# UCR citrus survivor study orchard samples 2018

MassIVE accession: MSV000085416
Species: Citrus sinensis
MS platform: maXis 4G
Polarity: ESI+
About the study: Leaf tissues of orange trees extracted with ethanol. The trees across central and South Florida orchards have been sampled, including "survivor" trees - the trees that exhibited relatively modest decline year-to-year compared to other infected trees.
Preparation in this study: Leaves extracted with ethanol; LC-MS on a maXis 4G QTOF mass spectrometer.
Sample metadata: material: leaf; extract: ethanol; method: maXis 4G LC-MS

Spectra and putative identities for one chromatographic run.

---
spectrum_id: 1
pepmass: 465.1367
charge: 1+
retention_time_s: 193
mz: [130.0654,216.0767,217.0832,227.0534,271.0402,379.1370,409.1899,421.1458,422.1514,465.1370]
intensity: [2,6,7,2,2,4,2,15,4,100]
label: [null,"C11H13NaO3+•","C11H14NaO3+","C8H12NaO6+",null,"C17H24NaO8+",null,"C19H26NaO9+",null,"C20H26NaO11+ (precursor)"]
Assignment: Composition C20H26NaO11+; not identified further.

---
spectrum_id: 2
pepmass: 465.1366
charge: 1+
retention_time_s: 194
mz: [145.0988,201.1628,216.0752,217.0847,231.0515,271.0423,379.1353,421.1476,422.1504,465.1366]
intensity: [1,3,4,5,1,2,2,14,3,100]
label: [null,"C15H21+","C11H13NaO3+•","C13H13O3+",null,"C9H12NaO8+","C17H24NaO8+","C19H26NaO9+",null,"C20H26NaO11+ (precursor)"]
Assignment: Ion C20H26NaO11+, likely [M+Na]+ of C20H26O11; structure open.
Ranked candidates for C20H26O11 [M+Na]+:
- 0.18 CC=Cc1cc(OC)c(OC2OC(COC(=O)CC(=O)O)C(O)C(O)C2O)c(OC)c1 (in silico)
- 0.82 none of these

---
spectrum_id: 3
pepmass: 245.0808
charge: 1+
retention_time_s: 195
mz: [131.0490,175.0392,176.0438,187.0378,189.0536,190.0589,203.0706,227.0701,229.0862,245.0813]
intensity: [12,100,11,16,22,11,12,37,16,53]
label: ["C9H7O+","C10H7O3+",null,null,"C11H9O3+",null,"C12H11O3+","C14H11O3+",null,"C14H13O4+ (precursor)"]
Assignment: Ion C14H13O4+, likely [M+H]+ of C14H12O4; structure open. Class: Coumarins and derivatives.

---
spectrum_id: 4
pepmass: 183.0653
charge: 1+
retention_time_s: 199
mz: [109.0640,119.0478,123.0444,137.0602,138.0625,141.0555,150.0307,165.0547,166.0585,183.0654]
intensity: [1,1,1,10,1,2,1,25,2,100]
label: [null,null,null,"C8H9O2+",null,"C7H9O3+",null,"C9H9O3+",null,"C9H11O4+ (precursor)"]
Assignment: Composition C9H11O4+; not identified further.

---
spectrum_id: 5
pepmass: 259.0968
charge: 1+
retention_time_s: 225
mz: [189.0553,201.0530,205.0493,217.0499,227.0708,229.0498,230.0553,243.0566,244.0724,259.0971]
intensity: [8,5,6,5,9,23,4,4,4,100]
label: ["C11H9O3+",null,"C11H9O4+","C12H9O4+","C14H11O3+","C13H9O4+",null,null,"C14H12O4+•","C15H15O4+ (precursor)"]
Assignment: Ion C15H15O4+, likely [M+H]+ of C15H14O4; structure open.
Ranked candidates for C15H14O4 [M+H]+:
- 0.24 Xanthoxyletin, COc1c2c(cc3oc(=O)ccc13)OC(C)(C)C=C2
- 0.07 5-Methoxyseselin, COc1cc2c(c3oc(=O)ccc13)C=CC(C)(C)O2
- 0.69 none of these

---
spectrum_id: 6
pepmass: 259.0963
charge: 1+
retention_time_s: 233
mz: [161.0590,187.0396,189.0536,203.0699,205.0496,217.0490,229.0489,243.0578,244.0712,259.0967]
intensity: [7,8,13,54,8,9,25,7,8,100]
label: ["C10H9O2+","C11H7O3+","C11H9O3+","C12H11O3+","C11H9O4+","C12H9O4+","C13H9O4+",null,null,"C15H15O4+ (precursor)"]
Assignment: Ion C15H15O4+, likely [M+H]+ of C15H14O4; structure open.

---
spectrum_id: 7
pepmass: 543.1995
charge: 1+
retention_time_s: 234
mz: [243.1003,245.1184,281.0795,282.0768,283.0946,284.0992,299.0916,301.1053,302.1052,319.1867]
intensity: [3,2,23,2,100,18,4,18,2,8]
label: [null,null,null,null,"C15H16NaO4+",null,null,null,null,null]
Assignment: Composition C30H32NaO8+; not identified further.

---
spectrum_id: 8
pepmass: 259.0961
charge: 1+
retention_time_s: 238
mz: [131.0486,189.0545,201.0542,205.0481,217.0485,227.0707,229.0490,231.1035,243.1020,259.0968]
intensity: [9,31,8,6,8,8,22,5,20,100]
label: ["C9H7O+","C11H9O3+","C12H9O3+",null,"C12H9O4+","C14H11O3+","C13H9O4+",null,null,"C15H15O4+ (precursor)"]
Assignment: Composition C15H15O4+; not identified further.

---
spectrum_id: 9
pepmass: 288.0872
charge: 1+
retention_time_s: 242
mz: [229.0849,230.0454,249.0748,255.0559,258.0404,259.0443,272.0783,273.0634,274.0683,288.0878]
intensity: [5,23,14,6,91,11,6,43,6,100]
label: ["C14H13O3+","C12H8NO4+","C13H13O5+",null,"C13H8NO5+",null,null,"C14H11NO5+•",null,"C15H14NO5+ (precursor)"]
Assignment: Ion C15H14NO5+, likely [M+H]+ of C15H13NO5; structure open. Class: Quinolines and derivatives.
Ranked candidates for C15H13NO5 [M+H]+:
- 0.24 Citrusinine II, COc1c(O)cc(O)c2c(=O)c3cccc(O)c3n(C)c12
- 0.05 COc1c(O)cc(OC)c2c(=O)c3cccc(O)c3[nH]c12 (in silico)
- 0.71 none of these

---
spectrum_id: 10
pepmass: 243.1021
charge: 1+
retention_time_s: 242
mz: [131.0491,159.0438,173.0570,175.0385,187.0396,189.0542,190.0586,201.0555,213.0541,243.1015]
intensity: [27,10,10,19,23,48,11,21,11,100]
label: ["C9H7O+","C10H7O2+",null,"C10H7O3+","C11H7O3+","C11H9O3+",null,"C12H9O3+","C13H9O3+","C15H15O3+ (precursor)"]
Assignment: Composition C15H15O3+; not identified further. Class: Coumarins and derivatives.

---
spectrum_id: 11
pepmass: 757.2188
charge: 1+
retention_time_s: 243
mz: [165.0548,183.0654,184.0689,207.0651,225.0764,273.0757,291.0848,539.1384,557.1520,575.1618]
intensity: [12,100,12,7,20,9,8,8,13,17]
label: ["C9H9O3+","C9H11O4+",null,"C11H11O4+","C11H13O5+","C15H13O5+","C15H15O6+","C24H27O14+","C24H29O15+","C24H31O16+"]
Assignment: Ion formula probably C33H41O20+.

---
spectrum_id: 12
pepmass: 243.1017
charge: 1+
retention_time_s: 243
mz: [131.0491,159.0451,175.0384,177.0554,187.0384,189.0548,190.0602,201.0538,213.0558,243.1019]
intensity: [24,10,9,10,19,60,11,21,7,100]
label: ["C9H7O+",null,"C10H7O3+","C10H9O3+","C11H7O3+","C11H9O3+",null,"C12H9O3+",null,"C15H15O3+ (precursor)"]
Assignment: Composition C15H15O3+; not identified further. Class: Coumarins and derivatives.

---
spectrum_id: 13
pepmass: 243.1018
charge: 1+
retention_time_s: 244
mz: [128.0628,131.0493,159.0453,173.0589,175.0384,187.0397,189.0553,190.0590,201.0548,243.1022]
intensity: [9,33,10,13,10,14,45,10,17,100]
label: ["C10H8+•","C9H7O+",null,"C11H9O2+","C10H7O3+","C11H7O3+","C11H9O3+",null,"C12H9O3+","C15H15O3+ (precursor)"]
Assignment: Composition C15H15O3+; not identified further. Class: Coumarins and derivatives.

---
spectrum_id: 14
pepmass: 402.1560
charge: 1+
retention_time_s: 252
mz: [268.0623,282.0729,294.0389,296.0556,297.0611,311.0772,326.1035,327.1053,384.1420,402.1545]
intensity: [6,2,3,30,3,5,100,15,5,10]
label: [null,null,null,null,null,null,"C18H16NO5+",null,"C21H22NO6+",null]
Assignment: Ion C21H24NO7+, likely [M+H]+ of C21H23NO7; structure open. Class: Quinolines and derivatives.

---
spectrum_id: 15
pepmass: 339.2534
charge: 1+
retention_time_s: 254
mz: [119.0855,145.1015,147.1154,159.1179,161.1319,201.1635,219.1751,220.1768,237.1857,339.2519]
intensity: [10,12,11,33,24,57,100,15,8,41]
label: ["C9H11+","C11H13+",null,null,"C12H17+",null,"C15H23O+",null,"C15H25O2+","C20H35O4+ (precursor)"]
Assignment: Ion C20H35O4+, likely [M+H]+ of C20H34O4; structure open.

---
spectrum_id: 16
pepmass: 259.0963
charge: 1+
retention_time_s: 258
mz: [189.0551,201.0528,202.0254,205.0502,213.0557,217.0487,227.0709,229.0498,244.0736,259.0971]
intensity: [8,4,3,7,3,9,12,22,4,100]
label: ["C11H9O3+",null,"C11H6O4+•","C11H9O4+",null,"C12H9O4+","C14H11O3+","C13H9O4+","C14H12O4+•","C15H15O4+ (precursor)"]
Assignment: Composition C15H15O4+; not identified further.

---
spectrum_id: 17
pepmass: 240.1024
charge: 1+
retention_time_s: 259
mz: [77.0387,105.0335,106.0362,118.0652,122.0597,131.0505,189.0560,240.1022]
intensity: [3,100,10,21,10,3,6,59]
label: [null,"C7H5O+",null,"C8H8N+","C7H8NO+",null,null,"C15H14NO2+ (precursor)"]
Assignment: Ion C15H14NO2+, likely [M+H]+ of C15H13NO2; structure open.

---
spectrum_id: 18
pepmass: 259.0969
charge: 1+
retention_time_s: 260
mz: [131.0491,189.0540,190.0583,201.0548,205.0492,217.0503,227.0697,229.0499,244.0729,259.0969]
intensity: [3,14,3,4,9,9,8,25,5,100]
label: ["C9H7O+","C11H9O3+",null,"C12H9O3+","C11H9O4+","C12H9O4+","C14H11O3+","C13H9O4+","C14H12O4+•","C15H15O4+ (precursor)"]
Assignment: Composition C15H15O4+; not identified further. Class: Coumarins and derivatives.

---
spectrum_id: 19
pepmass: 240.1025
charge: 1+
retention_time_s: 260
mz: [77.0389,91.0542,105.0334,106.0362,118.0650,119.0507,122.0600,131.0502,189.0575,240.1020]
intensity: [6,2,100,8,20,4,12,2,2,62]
label: ["C6H5+",null,"C7H5O+",null,"C8H8N+",null,"C7H8NO+",null,null,"C15H14NO2+ (precursor)"]
Assignment: Ion C15H14NO2+, likely [M+H]+ of C15H13NO2; structure open.

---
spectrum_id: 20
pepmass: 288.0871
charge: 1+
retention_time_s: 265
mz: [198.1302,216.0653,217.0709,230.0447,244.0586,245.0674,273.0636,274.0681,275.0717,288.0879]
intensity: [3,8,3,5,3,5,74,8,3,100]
label: [null,"C12H10NO3+",null,"C12H8NO4+",null,null,"C14H11NO5+•",null,null,"C15H14NO5+ (precursor)"]
Assignment: Ion C15H14NO5+, likely [M+H]+ of C15H13NO5; structure open.

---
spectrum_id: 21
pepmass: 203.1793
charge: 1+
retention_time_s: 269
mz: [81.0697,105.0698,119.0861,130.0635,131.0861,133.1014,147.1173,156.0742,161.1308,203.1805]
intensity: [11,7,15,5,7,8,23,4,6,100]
label: ["C6H9+","C8H9+","C9H11+",null,"C10H11+","C10H13+","C11H15+",null,null,"C15H23+ (precursor)"]
Assignment: Composition C15H23+; not identified further.

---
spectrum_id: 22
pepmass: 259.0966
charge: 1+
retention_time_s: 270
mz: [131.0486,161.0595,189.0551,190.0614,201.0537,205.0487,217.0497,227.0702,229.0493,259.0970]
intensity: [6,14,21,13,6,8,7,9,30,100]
label: ["C9H7O+","C10H9O2+","C11H9O3+","C11H10O3+•","C12H9O3+","C11H9O4+","C12H9O4+","C14H11O3+","C13H9O4+","C15H15O4+ (precursor)"]
Assignment: Composition C15H15O4+; not identified further.

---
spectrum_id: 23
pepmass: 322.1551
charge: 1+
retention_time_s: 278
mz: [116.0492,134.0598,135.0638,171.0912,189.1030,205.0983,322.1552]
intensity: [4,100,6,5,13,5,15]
label: [null,"C8H8NO+",null,"C11H11N2+","C11H13N2O+",null,"C19H20N3O2+ (precursor)"]
Assignment: Ion C19H20N3O2+, likely [M+H]+ of C19H19N3O2; structure open.
Ranked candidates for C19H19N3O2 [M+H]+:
- 0.13 CNc1ccccc1C(=O)N1CCOC(c2cccc(C#N)c2)C1 (in silico)
- 0.87 none of these

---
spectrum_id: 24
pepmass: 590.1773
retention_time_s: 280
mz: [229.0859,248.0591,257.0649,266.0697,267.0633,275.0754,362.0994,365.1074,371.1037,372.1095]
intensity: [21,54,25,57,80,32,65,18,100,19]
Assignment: Unknown.

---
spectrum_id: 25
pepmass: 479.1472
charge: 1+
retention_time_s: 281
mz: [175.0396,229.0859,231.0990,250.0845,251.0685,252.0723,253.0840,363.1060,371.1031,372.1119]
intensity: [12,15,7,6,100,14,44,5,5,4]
label: ["C10H7O3+","C14H13O3+","C12H16NaO3+",null,"C14H12NaO3+",null,"C14H14NaO3+",null,"C25H16NaO2+",null]
Assignment: Composition C28H24NaO6+; not identified further.

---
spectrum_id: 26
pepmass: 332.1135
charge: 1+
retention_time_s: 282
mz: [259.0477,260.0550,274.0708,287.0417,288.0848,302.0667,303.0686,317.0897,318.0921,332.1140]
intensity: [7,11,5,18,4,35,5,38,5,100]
label: ["C13H9NO5+•","C13H10NO5+","C14H12NO5+",null,null,"C15H12NO6+",null,"C16H15NO6+•",null,"C17H18NO6+ (precursor)"]
Assignment: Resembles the [M+H]+ spectrum of buxifoliadine-H (COc1c(O)ccc2c(=O)c3c(O)cc(O)c(OC)c3n(C)c12, m/z 318.0972); the precursor differs by +CH2. Likely C17H17NO6, observed as [M+H]+. The formula is firmer than the structure.

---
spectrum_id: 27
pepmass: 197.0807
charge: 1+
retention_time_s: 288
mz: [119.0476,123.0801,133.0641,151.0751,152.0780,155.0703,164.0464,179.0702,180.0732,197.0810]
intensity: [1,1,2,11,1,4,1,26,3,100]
label: [null,"C8H11O+","C9H9O+","C9H11O2+",null,"C8H11O3+",null,"C10H11O3+",null,"C10H13O4+ (precursor)"]
Assignment: Neutral formula C10H12O4 ([M+H]+); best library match Xanthoxylin, SMILES COc1cc(OC)cc(O)c1C(C)=O. Class: Organooxygen compounds.

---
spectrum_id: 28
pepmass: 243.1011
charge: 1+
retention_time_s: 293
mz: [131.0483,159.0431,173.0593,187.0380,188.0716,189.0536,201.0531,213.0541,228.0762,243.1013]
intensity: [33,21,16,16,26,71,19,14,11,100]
label: ["C9H7O+","C10H7O2+","C11H9O2+","C11H7O3+",null,"C11H9O3+",null,"C13H9O3+",null,"C15H15O3+ (precursor)"]
Assignment: Composition C15H15O3+; not identified further. Class: Coumarins and derivatives.

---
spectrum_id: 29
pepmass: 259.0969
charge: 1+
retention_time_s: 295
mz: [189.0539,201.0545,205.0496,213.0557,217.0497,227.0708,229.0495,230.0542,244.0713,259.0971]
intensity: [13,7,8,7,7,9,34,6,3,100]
label: ["C11H9O3+","C12H9O3+","C11H9O4+",null,"C12H9O4+","C14H11O3+","C13H9O4+",null,null,"C15H15O4+ (precursor)"]
Assignment: Composition C15H15O4+; not identified further. Class: Coumarins and derivatives.

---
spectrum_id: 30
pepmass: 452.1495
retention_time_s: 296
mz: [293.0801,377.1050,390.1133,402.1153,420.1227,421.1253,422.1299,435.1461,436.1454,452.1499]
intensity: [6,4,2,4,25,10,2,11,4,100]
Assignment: No confident match or formula.

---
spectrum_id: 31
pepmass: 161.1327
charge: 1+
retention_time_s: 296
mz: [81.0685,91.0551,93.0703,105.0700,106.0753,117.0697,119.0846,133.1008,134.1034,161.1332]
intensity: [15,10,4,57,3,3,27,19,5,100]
label: [null,"C7H7+","C7H9+","C8H9+",null,"C9H9+","C9H11+","C10H13+",null,"C12H17+ (precursor)"]
Assignment: Composition C12H17+; not identified further.

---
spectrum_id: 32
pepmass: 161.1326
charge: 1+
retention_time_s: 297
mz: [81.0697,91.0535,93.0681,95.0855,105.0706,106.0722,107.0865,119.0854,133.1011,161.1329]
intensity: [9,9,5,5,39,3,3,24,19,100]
label: ["C6H9+","C7H7+",null,"C7H11+","C8H9+",null,null,"C9H11+","C10H13+","C12H17+ (precursor)"]
Assignment: Composition C12H17+; not identified further.

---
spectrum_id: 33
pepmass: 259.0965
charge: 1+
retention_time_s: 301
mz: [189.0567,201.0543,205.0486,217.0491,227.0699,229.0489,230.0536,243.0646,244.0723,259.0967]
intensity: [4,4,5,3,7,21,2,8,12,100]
label: [null,"C12H9O3+","C11H9O4+","C12H9O4+","C14H11O3+","C13H9O4+",null,"C14H11O4+","C14H12O4+•","C15H15O4+ (precursor)"]
Assignment: Composition C15H15O4+; not identified further. Class: Coumarins and derivatives.

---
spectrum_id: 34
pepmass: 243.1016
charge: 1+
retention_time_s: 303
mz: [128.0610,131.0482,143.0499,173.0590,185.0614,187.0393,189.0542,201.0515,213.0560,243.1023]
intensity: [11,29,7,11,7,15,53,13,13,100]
label: ["C10H8+•","C9H7O+","C10H7O+","C11H9O2+",null,"C11H7O3+","C11H9O3+",null,null,"C15H15O3+ (precursor)"]
Assignment: Composition C15H15O3+; not identified further. Class: Coumarins and derivatives.

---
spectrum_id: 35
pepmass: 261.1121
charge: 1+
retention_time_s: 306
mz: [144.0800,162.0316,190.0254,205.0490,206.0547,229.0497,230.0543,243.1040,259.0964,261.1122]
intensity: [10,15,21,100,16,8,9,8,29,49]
label: [null,"C9H6O3+•","C10H6O4+•","C11H9O4+",null,null,null,null,null,"C15H17O4+ (precursor)"]
Assignment: Ion C15H17O4+, likely [M+H]+ of C15H16O4; structure open.

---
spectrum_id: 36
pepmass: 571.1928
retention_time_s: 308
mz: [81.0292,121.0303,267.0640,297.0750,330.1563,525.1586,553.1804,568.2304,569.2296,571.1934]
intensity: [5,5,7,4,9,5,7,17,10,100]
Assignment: Unknown.

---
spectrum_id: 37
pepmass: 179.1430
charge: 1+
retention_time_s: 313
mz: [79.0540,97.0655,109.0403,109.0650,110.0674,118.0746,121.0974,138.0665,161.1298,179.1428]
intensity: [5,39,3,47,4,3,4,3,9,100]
label: ["C6H7+","C6H9O+",null,"C7H9O+",null,null,null,null,null,"C12H19O+ (precursor)"]
Assignment: Composition C12H19O+; not identified further. Another ion of the same compound would help confirm this.

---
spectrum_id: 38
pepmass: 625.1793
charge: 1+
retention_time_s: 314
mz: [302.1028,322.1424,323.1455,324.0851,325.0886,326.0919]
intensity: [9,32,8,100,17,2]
label: ["C16H16NO5+",null,null,null,null,null]
Assignment: Composition C32H30N2NaO10+; not identified further. Class: Quinolines and derivatives.
